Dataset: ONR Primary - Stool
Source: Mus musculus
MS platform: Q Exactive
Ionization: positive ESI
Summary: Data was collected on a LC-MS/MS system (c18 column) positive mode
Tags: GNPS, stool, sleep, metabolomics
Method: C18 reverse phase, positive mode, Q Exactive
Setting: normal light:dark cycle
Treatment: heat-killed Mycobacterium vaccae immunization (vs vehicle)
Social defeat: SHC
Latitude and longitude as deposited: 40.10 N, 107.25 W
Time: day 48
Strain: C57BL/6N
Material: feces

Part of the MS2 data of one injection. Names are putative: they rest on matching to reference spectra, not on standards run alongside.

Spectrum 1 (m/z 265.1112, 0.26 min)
mz=265.112 rel=7 annotation=C12H17N4OS+ precursor
mz=158.996 rel=4
mz=144.048 rel=28 annotation=C6H10NOS+ (loss of C6H7N3)
mz=134.032 rel=4
mz=122.071 rel=100 annotation=C6H8N3+ (loss of C6H9NOS)
mz=112.896 rel=15
mz=81.045 rel=7 annotation=C4H5N2+ (loss of C8H12N2OS)
Assignment: The ion is C12H17N4OS+. Likely class: Diazines. (p = 1.00)

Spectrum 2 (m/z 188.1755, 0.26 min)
mz=188.176 rel=41 annotation=C9H22N3O+ precursor
mz=171.149 rel=46 annotation=C9H19N2O+ (loss of NH3)
mz=170.063 rel=72
mz=147.014 rel=12
mz=128.070 rel=12
mz=117.102 rel=11 annotation=C5H13N2O+ (*NCCCNC(C)=O)
mz=114.091 rel=16 annotation=C6H12NO+ (loss of C3H10N2)
mz=100.076 rel=89 annotation=C5H10NO+ (*CCCNC(C)=O)
mz=84.081 rel=9 annotation=C5H10N+ (loss of C4H12N2O)
mz=72.081 rel=100 annotation=C4H10N+ (*CCCCN)
Assignment: N1-Acetylspermidine, C9H21N3O, [M+H]+, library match (level 2). SMILES CC(=O)NCCCNCCCCN. Class: Organic acids and derivatives > Carboximidic acids and derivatives.

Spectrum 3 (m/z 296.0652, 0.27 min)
mz=296.066 rel=22 annotation=C8H20KNO6P+ precursor
mz=236.993 rel=22 annotation=C5H11KO6P+ (*CCOP(=O)([O-])OCC(O)CO)
mz=104.107 rel=100 annotation=C5H14NO+ choline
mz=86.097 rel=16 annotation=C5H12N+
Assignment: [M+K]+ of C8H20NO6P: Glycero-3-phosphocholine, C[N+](C)(C)CCOP(=O)([O-])OCC(O)CO. Likely class: Glycerophospholipids. (p = 0.95).
Candidates for C8H20NO6P [M+K]+, with the chance of each: Glycero-3-phosphocholine, C[N+](C)(C)CCOP(=O)([O-])OCC(O)CO 0.95; something else 0.05

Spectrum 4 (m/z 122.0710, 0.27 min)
mz=122.071 rel=99 annotation=C6H8N3+ precursor
mz=81.045 rel=100 annotation=C4H5N2+ (loss of C2H3N)
mz=80.050 rel=10 annotation=C5H6N+ (loss of CH2N2)
mz=54.034 rel=5 annotation=C3H4N+ (loss of C3H4N2)
Assignment: The ion is C6H8N3+. (p = 1.00)

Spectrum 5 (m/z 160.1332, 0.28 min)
mz=160.133 rel=100 annotation=C8H18NO2+ precursor
mz=133.034 rel=3
mz=101.060 rel=52 annotation=C5H9O2+ (loss of C3H9N)
mz=83.049 rel=7 annotation=C5H7O+ (loss of C3H11NO)
mz=60.081 rel=34 annotation=C3H10N+ (loss of C5H8O2)
mz=55.055 rel=14 annotation=C4H7+ (loss of C4H11NO2)
Assignment: The ion is C8H18NO2+. (p = 1.00)

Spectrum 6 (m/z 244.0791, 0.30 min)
mz=244.079 rel=100 annotation=C8H15NNaO6+ precursor
mz=226.069 rel=20 annotation=C8H13NNaO5+ (loss of H2O)
mz=180.065 rel=3
mz=153.102 rel=7
mz=143.032 rel=2 annotation=C4H8NaO4+ (loss of C4H7NO2)
mz=124.037 rel=2 annotation=C4H7NNaO2+ (loss of C4H8O4)
mz=100.076 rel=4 annotation=C5H10NO+ (loss of C3H5NaO5)
mz=97.028 rel=2 annotation=C5H5O2+ (loss of C3H10NNaO4)
mz=84.081 rel=12 annotation=C5H10N+ (loss of C3H5NaO6)
mz=70.065 rel=4 annotation=C4H8N+ (loss of C4H7NaO6)
Assignment: C8H15NNaO6+; most likely C8H15NO6 as [M+Na]+. No structure assigned. Likely class: Organooxygen compounds. (p = 0.97).
Candidates for C8H15NO6 [M+Na]+, with the chance of each: N-acetylglucosamine, CC(=O)NC1C(O)OC(CO)C(O)C1O 0.30; N-Acetyl-D-Mannosamine, CC(=O)NC(C=O)C(O)C(O)C(O)CO 0.12; something else 0.58

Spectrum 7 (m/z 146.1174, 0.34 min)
mz=146.117 rel=92 annotation=C7H16NO2+ precursor
mz=119.049 rel=16
mz=100.112 rel=100 annotation=C6H14N+ (loss of CH2O2)
mz=87.044 rel=61 annotation=C4H7O2+ (loss of C3H9N)
mz=84.081 rel=6 annotation=C5H10N+ (loss of C2H6O2)
mz=72.081 rel=8 annotation=C4H10N+ (loss of C3H6O2)
mz=60.081 rel=33 annotation=C3H10N+ (loss of C4H6O2)
Assignment: The ion is C7H16NO2+. Likely class: Carboxylic acids and derivatives. (p = 1.00)

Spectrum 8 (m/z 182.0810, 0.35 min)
mz=182.080 rel=100 annotation=C9H12NO3+ precursor
mz=165.055 rel=31 annotation=C9H9O3+ (loss of NH3)
mz=147.044 rel=16 annotation=C9H7O2+ (loss of H2O + NH3)
mz=136.076 rel=85 annotation=C8H10NO+ (loss of CH2O2)
mz=123.044 rel=31 annotation=C7H7O2+ (loss of C2H5NO)
mz=119.049 rel=22 annotation=C8H7O+ (loss of CH5NO2)
mz=110.060 rel=11 annotation=C6H8NO+ (loss of C3H4O2)
mz=109.076 rel=21
mz=96.044 rel=62 annotation=C5H6NO+ (loss of C4H6O2)
mz=87.044 rel=57 annotation=C4H7O2+ (loss of C5H5NO)
Assignment: The ion is C9H12NO3+. (p = 1.00).
Candidates for C9H11NO3 [M+H]+, with the chance of each: 4-(4-oxo-1-pyridinyl)butanoic acid, O=C(O)CCCn1ccc(=O)cc1 0.06; 4-(2-oxo-1-pyridinyl)butanoic acid, O=C(O)CCCn1ccccc1=O 0.04; O=C([O-])CCC[n+]1cccc(O)c1 (in silico) 0.04; something else 0.86

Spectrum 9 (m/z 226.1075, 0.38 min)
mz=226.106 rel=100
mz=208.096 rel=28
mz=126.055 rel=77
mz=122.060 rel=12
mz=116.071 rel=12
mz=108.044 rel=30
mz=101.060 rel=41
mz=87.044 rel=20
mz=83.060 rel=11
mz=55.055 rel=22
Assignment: Not annotated.

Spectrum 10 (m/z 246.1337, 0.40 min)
mz=246.133 rel=39 annotation=C11H20NO5+ precursor
mz=228.122 rel=37 annotation=C11H18NO4+ (loss of H2O)
mz=218.139 rel=11 annotation=C10H20NO4+ (loss of CO)
mz=200.128 rel=100 annotation=C10H18NO3+ (loss of CH2O2)
mz=182.117 rel=23 annotation=C10H16NO2+ (loss of CH2O2 + H2O)
mz=131.058 rel=22
mz=98.096 rel=7 annotation=C6H12N+ (loss of C5H8O5)
mz=87.033 rel=10
mz=86.097 rel=27
mz=84.082 rel=8
Assignment: The ion is C11H20NO5+. Likely class: Carboxylic acids and derivatives. (p = 1.00)

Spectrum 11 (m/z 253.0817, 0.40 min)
mz=253.082 rel=100 annotation=C11H13N2O5+ precursor
mz=208.060 rel=11 annotation=C10H10NO4+ (loss of CH3NO)
mz=207.076 rel=44 annotation=C10H11N2O3+ (loss of CH2O2)
mz=193.060 rel=8 annotation=C9H9N2O3+ (loss of C2H4O2)
mz=172.039 rel=29 annotation=C10H6NO2+ (loss of CH7NO3)
mz=161.071 rel=44 annotation=C9H9N2O+ (loss of C2H4O4)
mz=149.071 rel=10 annotation=C8H9N2O+ (loss of C3H4O4)
mz=144.044 rel=14 annotation=C9H6NO+ (loss of C2H7NO4)
mz=136.062 rel=21
mz=118.065 rel=24 annotation=C8H8N+ (loss of C3H5NO5)
Assignment: C11H13N2O5+; most likely C11H12N2O5 as [M+H]+. No structure assigned. (p = 0.85).
Candidates for C11H12N2O5 [M+H]+, with the chance of each: 2-[(2-aminobenzoyl)amino]butanedioic acid, Nc1ccccc1C(=O)NC(CC(=O)O)C(=O)O 0.10; something else 0.90

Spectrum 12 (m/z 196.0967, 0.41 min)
mz=196.096 rel=100 annotation=C10H14NO3+ precursor
mz=152.071 rel=6 annotation=C8H10NO2+ (loss of C2H4O)
mz=150.055 rel=5 annotation=C8H8NO2+ (loss of C2H6O)
mz=110.060 rel=75 annotation=C6H8NO+ (loss of C4H6O2)
mz=101.060 rel=26 annotation=C5H9O2+ (loss of C5H5NO)
mz=96.044 rel=41 annotation=C5H6NO+ (loss of C5H8O2)
mz=87.044 rel=60 annotation=C4H7O2+ (loss of C6H7NO)
mz=83.049 rel=6 annotation=C5H7O+ (loss of C5H7NO2)
mz=70.065 rel=5 annotation=C4H8N+ (loss of C6H6O3)
mz=55.055 rel=14 annotation=C4H7+ (loss of C6H7NO3)
Assignment: The ion is C10H14NO3+. (p = 0.99)

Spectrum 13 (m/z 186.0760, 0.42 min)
mz=186.075 rel=27 annotation=C8H12NO4+ precursor
mz=168.065 rel=18 annotation=C8H10NO3+ (loss of H2O)
mz=144.066 rel=41 annotation=C6H10NO3+ (loss of C2H2O)
mz=140.071 rel=54 annotation=C7H10NO2+ (loss of CH2O2)
mz=138.055 rel=100 annotation=C7H8NO2+ (loss of CH4O2)
mz=126.055 rel=35 annotation=C6H8NO2+ (loss of C2H4O2)
mz=98.060 rel=18 annotation=C5H8NO+ (loss of C3H4O3)
mz=96.044 rel=19 annotation=C5H6NO+ (loss of C3H6O3)
mz=86.096 rel=18 annotation=C5H12N+ (loss of C3O4)
mz=70.065 rel=20 annotation=C4H8N+ (loss of C4H4O4)
Assignment: The ion is C8H12NO4+. (p = 1.00)

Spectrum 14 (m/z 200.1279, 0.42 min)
mz=200.128 rel=100 annotation=C10H18NO3+ precursor
mz=182.093 rel=26 annotation=C10H14O3+•
mz=154.098 rel=22
mz=154.086 rel=15 annotation=C8H12NO2+ (loss of C2H6O)
mz=128.107 rel=13 annotation=C7H14NO+ (loss of C3H4O2)
mz=114.066 rel=15
mz=98.096 rel=27 annotation=C6H12N+ (loss of C4H6O3)
mz=87.044 rel=14 annotation=C4H7O2+ (loss of C6H11NO)
mz=86.060 rel=25 annotation=C4H8NO+ (loss of C6H10O2)
mz=72.081 rel=32 annotation=C4H10N+ (loss of C6H8O3)
Assignment: The ion is C10H18NO3+. (p = 0.99)

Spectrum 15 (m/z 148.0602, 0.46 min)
mz=148.059 rel=6 annotation=C5H10NO4+ precursor
mz=130.086 rel=7
mz=130.050 rel=24 annotation=C5H8NO3+ (loss of H2O)
mz=120.081 rel=4
mz=119.049 rel=4
mz=102.055 rel=31 annotation=C4H8NO2+ (loss of CH2O2)
mz=88.039 rel=5
mz=84.081 rel=22
mz=84.044 rel=100 annotation=C4H6NO+ (loss of CH2O2 + H2O)
mz=60.081 rel=5
Assignment: Level 3: C5H9NO4 | [M+H]+ | glutamic acid or isomer | O=C(O)CCC(N)C(=O)O. (Organic acids and derivatives / Carboxylic acids and derivatives)

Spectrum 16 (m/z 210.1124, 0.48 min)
mz=210.112 rel=100 annotation=C11H16NO3+ precursor
mz=182.067 rel=7
mz=164.070 rel=7 annotation=C9H10NO2+ (loss of C2H6O)
mz=150.055 rel=8 annotation=C8H8NO2+ (loss of C3H8O)
mz=124.076 rel=24 annotation=C7H10NO+ (loss of C4H6O2)
mz=110.060 rel=74 annotation=C6H8NO+ (loss of C5H8O2)
mz=101.060 rel=36 annotation=C5H9O2+ (loss of C6H7NO)
mz=87.044 rel=29 annotation=C4H7O2+ (loss of C7H9NO)
mz=83.049 rel=9 annotation=C5H7O+ (loss of C6H9NO2)
mz=55.055 rel=22 annotation=C4H7+ (loss of C7H9NO3)
Assignment: The ion is C11H16NO3+. (p = 0.92)

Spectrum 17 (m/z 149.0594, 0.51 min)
mz=149.060 rel=29 annotation=C9H9O2+ precursor
mz=131.049 rel=10 annotation=C9H7O+ (loss of H2O)
mz=121.065 rel=17 annotation=C8H9O+ (loss of CO)
mz=107.049 rel=45 annotation=C7H7O+ (loss of C2H2O)
mz=103.054 rel=100 annotation=C8H7+ (loss of CH2O2)
mz=102.055 rel=7
mz=94.065 rel=7
mz=93.070 rel=22 annotation=C7H9+ (loss of C2O2)
mz=84.044 rel=21
mz=79.054 rel=48 annotation=C6H7+ (loss of C3H2O2)
Assignment: C9H9O2+; most likely C9H8O2 as [M+H]+. No structure assigned. (p = 0.97)

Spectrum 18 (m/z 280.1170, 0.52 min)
mz=280.117 rel=64 annotation=C14H18NO5+ precursor
mz=262.107 rel=56 annotation=C14H16NO4+ (loss of H2O)
mz=234.112 rel=100 annotation=C13H16NO3+ (loss of CH2O2)
mz=176.071 rel=31 annotation=C10H10NO2+ (loss of C4H8O3)
mz=144.081 rel=19 annotation=C10H10N+ (loss of C4H8O5)
mz=132.081 rel=32 annotation=C9H10N+ (loss of C5H8O5)
mz=131.058 rel=33
mz=120.081 rel=67 annotation=C8H10N+ (loss of C6H8O5)
mz=91.054 rel=23 annotation=C7H7+ (loss of C7H11NO5)
mz=84.081 rel=70 annotation=C5H10N+ (loss of C9H8O5)
Assignment: The ion is C14H18NO5+. Likely class: Carboxylic acids and derivatives. (p = 0.99).
Candidates for C14H19NO6 [M+H-H2O]+, with the chance of each: O=C(O)C(Cc1ccccc1)NCC(=O)C(O)C(O)CO 0.27; O=C(O)C(Cc1ccccc1)NCC1(O)OCC(O)C1O 0.11; something else 0.62

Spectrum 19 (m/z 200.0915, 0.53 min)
mz=200.091 rel=90 annotation=C9H14NO4+ precursor
mz=182.129 rel=17
mz=182.081 rel=83 annotation=C9H12NO3+ (loss of H2O)
mz=156.102 rel=22 annotation=C8H14NO2+ (loss of CO2)
mz=154.086 rel=70 annotation=C8H12NO2+ (loss of CH2O2)
mz=140.070 rel=100 annotation=C7H10NO2+ (loss of C2H4O2)
mz=136.076 rel=58 annotation=C8H10NO+ (loss of CH2O2 + H2O)
mz=122.060 rel=44 annotation=C7H8NO+ (loss of C2H6O3)
mz=86.096 rel=30 annotation=C5H12N+ (loss of C4H2O4)
mz=72.081 rel=29 annotation=C4H10N+ (loss of C5H4O4)
Assignment: The ion is C9H14NO4+. (p = 1.00)

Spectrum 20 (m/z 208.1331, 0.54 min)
mz=208.133 rel=100 annotation=C12H18NO2+ precursor
mz=190.085 rel=5
mz=180.066 rel=20
mz=162.091 rel=9 annotation=C10H12NO+ (loss of C2H6O)
mz=149.059 rel=4 annotation=C9H9O2+ (loss of C3H9N)
mz=108.081 rel=71 annotation=C7H10N+ (loss of C5H8O2)
mz=101.060 rel=30 annotation=C5H9O2+ (loss of C7H9N)
mz=83.049 rel=7 annotation=C5H7O+ (loss of C7H11NO)
mz=70.065 rel=4 annotation=C4H8N+ (loss of C8H10O2)
mz=55.055 rel=17 annotation=C4H7+ (loss of C8H11NO2)
Assignment: The ion is C12H18NO2+. (p = 1.00)

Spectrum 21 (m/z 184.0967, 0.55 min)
mz=184.096 rel=75 annotation=C9H14NO3+ precursor
mz=166.086 rel=16 annotation=C9H12NO2+ (loss of H2O)
mz=166.050 rel=7
mz=142.086 rel=18 annotation=C7H12NO2+ (loss of C2H2O)
mz=124.076 rel=100 annotation=C7H10NO+ (loss of C2H4O2)
mz=113.060 rel=7 annotation=C6H9O2+ (loss of C3H5NO)
mz=96.081 rel=6 annotation=C6H10N+ (loss of C3H4O3)
mz=95.049 rel=22 annotation=C6H7O+ (loss of C3H7NO2)
mz=86.096 rel=14 annotation=C5H12N+ (loss of C4H2O3)
mz=67.055 rel=7 annotation=C5H7+ (loss of C4H7NO3)
Assignment: The ion is C9H14NO3+. (p = 1.00)

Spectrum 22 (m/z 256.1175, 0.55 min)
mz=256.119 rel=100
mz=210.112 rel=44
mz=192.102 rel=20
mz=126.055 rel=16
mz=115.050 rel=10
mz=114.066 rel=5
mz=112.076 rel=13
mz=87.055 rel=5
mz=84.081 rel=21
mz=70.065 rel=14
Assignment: No confident match or formula.

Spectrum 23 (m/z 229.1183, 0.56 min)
mz=229.118 rel=100 annotation=C10H17N2O4+ precursor
mz=184.043 rel=19
mz=183.112 rel=67 annotation=C9H15N2O2+ (loss of CH2O2)
mz=166.086 rel=44 annotation=C9H12NO2+ (loss of CH5NO2)
mz=141.102 rel=38 annotation=C7H13N2O+ (loss of C3H4O3)
mz=110.024 rel=25 annotation=C5H4NO2+ (loss of C5H13NO2)
mz=86.096 rel=55 annotation=C5H12N+ (loss of C5H5NO4)
mz=84.081 rel=20 annotation=C5H10N+ (loss of C5H7NO4)
mz=72.081 rel=22 annotation=C4H10N+ (loss of C6H7NO4)
mz=70.065 rel=43 annotation=C4H8N+ (loss of C6H9NO4)
Assignment: C10H17N2O4+; most likely C10H16N2O4 as [M+H]+. No structure assigned. Likely class: Carboxylic acids and derivatives. (p = 0.92)

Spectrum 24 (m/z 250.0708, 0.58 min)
mz=250.071 rel=82 annotation=C12H12NO5+ precursor
mz=233.062 rel=5
mz=232.060 rel=22 annotation=C12H10NO4+ (loss of H2O)
mz=208.060 rel=100 annotation=C10H10NO4+ (loss of C2H2O)
mz=204.066 rel=11 annotation=C11H10NO3+ (loss of CH2O2)
mz=190.050 rel=11 annotation=C10H8NO3+ (loss of C2H4O2)
mz=180.066 rel=11 annotation=C9H10NO3+ (loss of C3H2O2)
mz=150.091 rel=4 annotation=C9H12NO+ (loss of C3O4)
mz=84.081 rel=5
mz=72.081 rel=11
Assignment: C12H12NO5+; most likely C12H11NO5 as [M+H]+. No structure assigned. (p = 0.83)

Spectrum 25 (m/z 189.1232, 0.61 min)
mz=162.092 rel=6
mz=156.089 rel=77
mz=155.081 rel=45 annotation=C7H11N2O2+ (loss of CH6O)
mz=143.118 rel=39 annotation=C7H15N2O+ (loss of CH2O2)
mz=132.102 rel=48 annotation=C6H14NO2+ (loss of C2H3NO)
mz=114.037 rel=19
mz=111.091 rel=24 annotation=C6H11N2+ (loss of C2H6O3)
mz=86.096 rel=100 annotation=C5H12N+ (loss of C3H5NO3)
mz=86.060 rel=24 annotation=C4H8NO+ (loss of C4H9NO2)
mz=84.081 rel=13 annotation=C5H10N+ (loss of C3H7NO3)
Assignment: C8H17N2O3+; most likely C8H16N2O3 as [M+H]+. No structure assigned. Likely class: Carboxylic acids and derivatives. (p = 0.99).
Candidates for C8H16N2O3 [M+H]+, with the chance of each: Gly-Leu, CC(C)CC(NC(=O)CN)C(=O)O 0.30; Gly-Ile, CCC(C)C(NC(=O)CN)C(=O)O 0.05; something else 0.65

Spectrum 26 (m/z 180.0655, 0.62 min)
mz=180.065 rel=100 annotation=C9H10NO3+ precursor
mz=162.055 rel=6 annotation=C9H8NO2+ (loss of H2O)
mz=152.071 rel=24 annotation=C8H10NO2+ (loss of CO)
mz=138.055 rel=6 annotation=C7H8NO2+ (loss of C2H2O)
mz=137.060 rel=27 annotation=C8H9O2+ (loss of HNCO)
mz=134.096 rel=8
mz=134.060 rel=17 annotation=C8H8NO+ (loss of CH2O2)
mz=108.044 rel=18 annotation=C6H6NO+ (loss of C3H4O2)
mz=94.065 rel=7 annotation=C6H8N+ (loss of C3H2O3)
mz=84.081 rel=7
Assignment: The ion is C9H10NO3+. (p = 1.00)

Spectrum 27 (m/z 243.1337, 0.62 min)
mz=243.134 rel=100 annotation=C11H19N2O4+ precursor
mz=226.163 rel=8
mz=225.160 rel=32
mz=197.128 rel=21 annotation=C10H17N2O2+ (loss of CH2O2)
mz=132.102 rel=13 annotation=C6H14NO2+ (loss of C5H5NO2)
mz=86.096 rel=37 annotation=C5H12N+ (loss of C6H7NO4)
mz=84.081 rel=11 annotation=C5H10N+ (loss of C6H9NO4)
mz=84.044 rel=16 annotation=C4H6NO+ (loss of C7H13NO3)
mz=83.060 rel=18 annotation=C4H7N2+ (loss of C7H12O4)
mz=80.050 rel=7 annotation=C5H6N+ (loss of C6H13NO4)
Assignment: The ion is C11H19N2O4+. Likely class: Carboxylic acids and derivatives. (p = 1.00)

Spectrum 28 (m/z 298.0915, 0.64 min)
mz=298.092 rel=100 annotation=C13H16NO7+ precursor
mz=280.083 rel=10
mz=262.071 rel=48 annotation=C13H12NO5+ (loss of 2 H2O)
mz=244.060 rel=21 annotation=C13H10NO4+ (loss of 3 H2O)
mz=232.060 rel=23 annotation=C12H10NO4+ (loss of CH6O3)
mz=218.044 rel=16 annotation=C11H8NO4+ (loss of C2H8O3)
mz=192.029 rel=66 annotation=C9H6NO4+ (loss of C4H10O3)
mz=126.055 rel=12 annotation=C6H8NO2+ (loss of C7H8O5)
mz=84.081 rel=21 annotation=C5H10N+
mz=70.065 rel=10 annotation=C4H8N+
Assignment: C13H16NO7+; most likely C13H15NO7 as [M+H]+. No structure assigned. (p = 0.86)

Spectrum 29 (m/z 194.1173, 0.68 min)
mz=194.117 rel=100 annotation=C11H16NO2+ precursor
mz=148.112 rel=61 annotation=C10H14N+ (loss of CH2O2)
mz=135.044 rel=41 annotation=C8H7O2+ (loss of C3H9N)
mz=131.049 rel=3 annotation=C9H7O+ (loss of C2H9NO)
mz=102.054 rel=3 annotation=C4H8NO2+ (loss of C7H8)
mz=87.044 rel=2 annotation=C4H7O2+ (loss of C7H9N)
mz=80.049 rel=3 annotation=C5H6N+ (loss of C6H10O2)
mz=58.066 rel=15 annotation=C3H8N+ (loss of C8H8O2)
Assignment: C11H16NO2+; most likely C11H15NO2 as [M+H]+. No structure assigned. Likely class: Carboxylic acids and derivatives. (p = 0.92).
Candidates for C11H15NO2 [M+H]+, with the chance of each: N,N-Dimethyl-phenylalanine, CN(C)C(Cc1ccccc1)C(=O)O 0.35; something else 0.65

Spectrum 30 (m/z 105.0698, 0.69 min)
mz=105.070 rel=100 annotation=C8H9+ precursor
mz=103.054 rel=19
mz=97.007 rel=4
mz=95.049 rel=5
mz=79.054 rel=23 annotation=C6H7+ (loss of C2H2)
mz=61.011 rel=2
mz=58.066 rel=1
mz=53.039 rel=6 annotation=C4H5+ (loss of C4H4)
Assignment: The ion is C8H9+. (p = 1.00)

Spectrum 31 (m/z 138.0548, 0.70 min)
mz=138.055 rel=100 annotation=C7H8NO2+ precursor
mz=120.044 rel=7 annotation=C7H6NO+ (loss of H2O)
mz=110.096 rel=5
mz=108.044 rel=3 annotation=C6H6NO+ (loss of CH2O)
mz=96.044 rel=9 annotation=C5H6NO+ (loss of C2H2O)
mz=95.049 rel=5 annotation=C6H7O+ (loss of HNCO)
mz=94.065 rel=25 annotation=C6H8N+ (loss of CO2)
mz=93.057 rel=3 annotation=C6H7N+•
mz=67.054 rel=4 annotation=C5H7+ (loss of C2HNO2)
mz=53.039 rel=5 annotation=C4H5+ (loss of C3H3NO2)
Assignment: The ion is C7H8NO2+. (p = 1.00)

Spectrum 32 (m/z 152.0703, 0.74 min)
mz=152.070 rel=100 annotation=C8H10NO2+ precursor
mz=134.060 rel=39 annotation=C8H8NO+ (loss of H2O)
mz=124.075 rel=41 annotation=C7H10NO+ (loss of CO)
mz=111.968 rel=9
mz=111.044 rel=6 annotation=C6H7O2+ (loss of C2H3N)
mz=110.060 rel=12 annotation=C6H8NO+ (loss of C2H2O)
mz=106.065 rel=9 annotation=C7H8N+ (loss of CH2O2)
mz=96.081 rel=9 annotation=C6H10N+ (loss of C2O2)
mz=81.070 rel=8 annotation=C6H9+ (loss of C2HNO2)
mz=79.054 rel=9 annotation=C6H7+ (loss of C2H3NO2)
Assignment: The ion is C8H10NO2+. (p = 1.00).
Candidates, with the chance of each: pyridoxine, Cc1ncc(CO)c(CO)c1O as [M+H-H2O]+ 0.30; 4,5,6,7-tetrahydroisoindole-1,3-dione, O=C1NC(=O)C2=C1CCCC2 as [M+H]+ 0.06; something else 0.64

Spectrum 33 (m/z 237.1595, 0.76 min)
mz=237.159 rel=100 annotation=C13H21N2O2+ precursor
mz=220.134 rel=5 annotation=C13H18NO2+ (loss of NH3)
mz=178.050 rel=4
mz=150.054 rel=4 annotation=C8H8NO2+ (loss of C5H13N)
mz=137.107 rel=93 annotation=C8H13N2+ (loss of C5H8O2)
mz=121.065 rel=6 annotation=C8H9O+ (loss of C5H12N2O)
mz=101.060 rel=58 annotation=C5H9O2+ (loss of C8H12N2)
mz=84.081 rel=4 annotation=C5H10N+ (loss of C8H11NO2)
mz=83.049 rel=8 annotation=C5H7O+ (loss of C8H14N2O)
mz=55.055 rel=28 annotation=C4H7+ (loss of C9H14N2O2)
Assignment: The ion is C13H21N2O2+. (p = 0.98)

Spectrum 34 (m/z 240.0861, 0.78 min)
mz=240.084 rel=16 annotation=C11H14NO5+ precursor
mz=223.079 rel=11
mz=222.076 rel=43 annotation=C11H12NO4+ (loss of H2O)
mz=221.092 rel=29
mz=195.084 rel=31
mz=194.081 rel=100 annotation=C10H12NO3+ (loss of CH2O2)
mz=178.086 rel=42 annotation=C10H12NO2+ (loss of CH2O3)
mz=150.091 rel=11 annotation=C9H12NO+ (loss of C2H2O4)
mz=135.056 rel=10
mz=87.044 rel=25 annotation=C4H7O2+ (loss of C7H7NO3)
Assignment: The ion is C11H14NO5+. (p = 0.96).
Candidates for C11H13NO5 [M+H]+, with the chance of each: 2-[(carboxymethyl)(methyl)amino]-5-methoxybenzoic acid, COc1ccc(N(C)CC(=O)O)c(C(=O)O)c1 0.13; CC(C(=O)O)N1C(=O)C2C3CCC(O3)C2C1=O 0.03; something else 0.84

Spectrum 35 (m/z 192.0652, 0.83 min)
mz=192.065 rel=100 annotation=C10H10NO3+ precursor
mz=174.054 rel=1 annotation=C10H8NO2+ (loss of H2O)
mz=148.075 rel=24 annotation=C9H10NO+ (loss of CO2)
mz=147.068 rel=17 annotation=C9H9NO+•
mz=146.060 rel=13 annotation=C9H8NO+ (loss of CH2O2)
mz=133.052 rel=1
mz=131.085 rel=1
mz=120.081 rel=1 annotation=C8H10N+ (loss of C2O3)
mz=118.065 rel=4 annotation=C8H8N+ (loss of C2H2O3)
mz=84.081 rel=2
Assignment: C10H10NO3+; most likely C10H9NO3 as [M+H]+. No structure assigned. (p = 0.96)

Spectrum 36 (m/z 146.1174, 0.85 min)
mz=146.118 rel=38 annotation=C7H16NO2+ precursor
mz=128.951 rel=59
mz=128.049 rel=37
mz=118.065 rel=53
mz=112.113 rel=19
mz=100.112 rel=19 annotation=C6H14N+ (loss of CH2O2)
mz=91.054 rel=18
mz=86.097 rel=82 annotation=C5H12N+ (loss of C2H4O2)
mz=84.081 rel=66 annotation=C5H10N+ (loss of C2H6O2)
mz=72.081 rel=100 annotation=C4H10N+ (loss of C3H6O2)
Assignment: The ion is C7H16NO2+. Likely class: Carboxylic acids and derivatives. (p = 1.00)

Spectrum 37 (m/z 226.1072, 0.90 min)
mz=226.107 rel=100 annotation=C11H16NO4+ precursor
mz=208.116 rel=7
mz=208.096 rel=7 annotation=C11H14NO3+ (loss of H2O)
mz=207.113 rel=10
mz=180.065 rel=7 annotation=C9H10NO3+ (loss of C2H6O)
mz=161.108 rel=8
mz=140.070 rel=3 annotation=C7H10NO2+ (loss of C4H6O2)
mz=126.055 rel=32 annotation=C6H8NO2+ (loss of C5H8O2)
mz=101.060 rel=17 annotation=C5H9O2+ (loss of C6H7NO2)
mz=55.055 rel=8 annotation=C4H7+ (loss of C7H9NO4)
Assignment: C11H16NO4+; most likely C11H15NO4 as [M+H]+. No structure assigned. (p = 0.77).
Candidates for C11H15NO4 [M+H]+, with the chance of each: 5-(3-hydroxy-2-methyl-4-oxo-1-pyridinyl)pentanoic acid, Cc1c(O)c(=O)ccn1CCCCC(=O)O 0.17; something else 0.83

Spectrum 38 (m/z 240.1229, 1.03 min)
mz=240.122 rel=100 annotation=C12H18NO4+ precursor
mz=202.991 rel=4
mz=141.073 rel=3
mz=140.071 rel=53 annotation=C7H10NO2+ (loss of C5H8O2)
mz=110.059 rel=3 annotation=C6H8NO+ (loss of C6H10O3)
mz=101.060 rel=23 annotation=C5H9O2+ (loss of C7H9NO2)
mz=83.049 rel=5 annotation=C5H7O+ (loss of C7H11NO3)
mz=73.055 rel=2
mz=67.020 rel=3
mz=55.055 rel=19 annotation=C4H7+ (loss of C8H11NO4)
Assignment: The ion is C12H18NO4+. (p = 0.99).
Candidates for C12H17NO4 [M+H]+, with the chance of each: CCc1c(O)c(=O)ccn1CCCCC(=O)O (in silico) 0.17; something else 0.83
